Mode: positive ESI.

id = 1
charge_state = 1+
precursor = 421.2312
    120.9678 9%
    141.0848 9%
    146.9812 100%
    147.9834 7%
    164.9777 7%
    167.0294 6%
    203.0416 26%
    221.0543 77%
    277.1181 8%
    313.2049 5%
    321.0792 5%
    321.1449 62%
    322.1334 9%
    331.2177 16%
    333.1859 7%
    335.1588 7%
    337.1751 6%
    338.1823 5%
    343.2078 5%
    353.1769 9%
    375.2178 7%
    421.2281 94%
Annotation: Formula C18H39O7P, ion [M+Na]+. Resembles Tri(butoxyethyl)phosphate (CCCCOCCOP(=O)(OCCOCCCC)OCCOCCCC) but not peak for peak; possibly an isomer. (Organic acids and derivatives / Organic phosphoric acids and derivatives). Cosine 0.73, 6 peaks. tR 760 s.
Assigned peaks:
120.9678: C2H2O4P+
146.9812: C2H5NaO4P+
203.0416: C6H13NaO4P+
321.1449: C12H27NaO6P+
421.2281: precursor

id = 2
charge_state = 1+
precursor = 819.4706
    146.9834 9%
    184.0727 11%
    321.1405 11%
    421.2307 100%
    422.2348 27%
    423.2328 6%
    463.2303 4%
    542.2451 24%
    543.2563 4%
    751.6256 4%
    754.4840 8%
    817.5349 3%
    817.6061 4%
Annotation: The ion is C36H78NaO14P2+. Likely class: Organic phosphoric acids and derivatives. Estimated probability 0.97. tR 683 s.
Assigned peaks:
146.9834: C4H4O4P+

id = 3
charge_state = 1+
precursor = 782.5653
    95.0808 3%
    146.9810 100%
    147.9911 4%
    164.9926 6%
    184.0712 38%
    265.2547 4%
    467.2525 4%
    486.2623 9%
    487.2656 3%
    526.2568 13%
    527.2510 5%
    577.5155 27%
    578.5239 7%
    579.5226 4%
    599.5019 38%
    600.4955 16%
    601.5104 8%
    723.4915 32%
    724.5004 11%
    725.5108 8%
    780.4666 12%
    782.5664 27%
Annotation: Likely formula C42H82NO8P ([M+Na]+, ion C42H82NNaO8P+). Likely class: Glycerophospholipids. Estimated probability 0.93. tR 723 s.
Assigned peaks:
146.9810: C2H5NaO4P+
486.2623: C22H42NNaO7P+
600.4955: C36H67NNaO4+
723.4915: C39H73NaO8P+
725.5108: C39H75NaO8P+
782.5664: precursor

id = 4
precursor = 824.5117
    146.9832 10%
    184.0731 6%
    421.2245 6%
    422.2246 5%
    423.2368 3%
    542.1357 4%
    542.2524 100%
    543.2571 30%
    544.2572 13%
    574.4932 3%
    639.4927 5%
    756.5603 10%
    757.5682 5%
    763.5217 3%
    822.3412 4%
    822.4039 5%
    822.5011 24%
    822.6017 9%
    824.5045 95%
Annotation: Unassigned. tR 615 s.

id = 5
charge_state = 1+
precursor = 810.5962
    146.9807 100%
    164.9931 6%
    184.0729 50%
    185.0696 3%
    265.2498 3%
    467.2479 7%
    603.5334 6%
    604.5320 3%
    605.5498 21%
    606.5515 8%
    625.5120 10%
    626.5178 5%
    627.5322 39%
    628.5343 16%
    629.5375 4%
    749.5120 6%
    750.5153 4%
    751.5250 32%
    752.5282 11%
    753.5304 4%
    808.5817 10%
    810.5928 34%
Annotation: The ion is C44H86NNaO8P+. Likely class: Glycerophospholipids. Estimated probability 0.95. tR 611 s.
Assigned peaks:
146.9807: C2H5NaO4P+
751.5250: C41H77NaO8P+
810.5928: precursor

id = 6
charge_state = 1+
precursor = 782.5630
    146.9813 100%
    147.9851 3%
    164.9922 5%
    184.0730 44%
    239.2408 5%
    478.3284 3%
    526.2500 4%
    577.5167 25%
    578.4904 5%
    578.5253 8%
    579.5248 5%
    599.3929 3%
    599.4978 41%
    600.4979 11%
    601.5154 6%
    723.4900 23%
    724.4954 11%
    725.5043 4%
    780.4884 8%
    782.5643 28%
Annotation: Lipid PC 34:1 (C42H82NO8P, [M+Na]+); chains and positions are not fixed. Estimated probability 0.92. tR 658 s.
Assigned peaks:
146.9813: C2H5NaO4P+
164.9922: C2H7NaO5P+
600.4979: C36H67NNaO4+
723.4900: C39H73NaO8P+
725.5043: C39H75NaO8P+
782.5643: precursor

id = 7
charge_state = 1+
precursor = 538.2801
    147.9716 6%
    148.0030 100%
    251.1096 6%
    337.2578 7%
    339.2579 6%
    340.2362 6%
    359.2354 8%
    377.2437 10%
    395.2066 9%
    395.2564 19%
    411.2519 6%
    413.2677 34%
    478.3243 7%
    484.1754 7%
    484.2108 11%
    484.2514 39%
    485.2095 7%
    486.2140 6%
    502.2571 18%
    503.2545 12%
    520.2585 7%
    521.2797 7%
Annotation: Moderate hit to Taurocholic acid, CC(CCC(O)=NCCS(=O)(=O)O)C1CCC2C3C(O)CC4CC(O)CCC4(C)C3CC(O)C12C; C26H45NO7S as [M+Na]+. The formula is firmer than the structure. Compound class: Lipids and lipid-like molecules > Steroids and steroid derivatives. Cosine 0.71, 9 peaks. tR 743 s.

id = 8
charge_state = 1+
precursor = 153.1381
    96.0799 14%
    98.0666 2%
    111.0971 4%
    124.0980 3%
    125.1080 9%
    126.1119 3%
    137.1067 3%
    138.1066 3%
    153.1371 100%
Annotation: The ion is C9H17N2+. Likely class: Azepanes. Estimated probability 0.99. tR 649 s.
Assigned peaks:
96.0799: C6H10N+
125.1080: C7H13N2+
137.1067: C8H13N2+
153.1371: precursor

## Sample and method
Source given for the study: animalia
Acquired on: maXis
Preparation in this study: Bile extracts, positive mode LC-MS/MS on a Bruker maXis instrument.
Material: bile
Method: positive mode LC-MS/MS, maXis
Project: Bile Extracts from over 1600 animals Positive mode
Tags: Bile Acids, Animals, Bile Salts
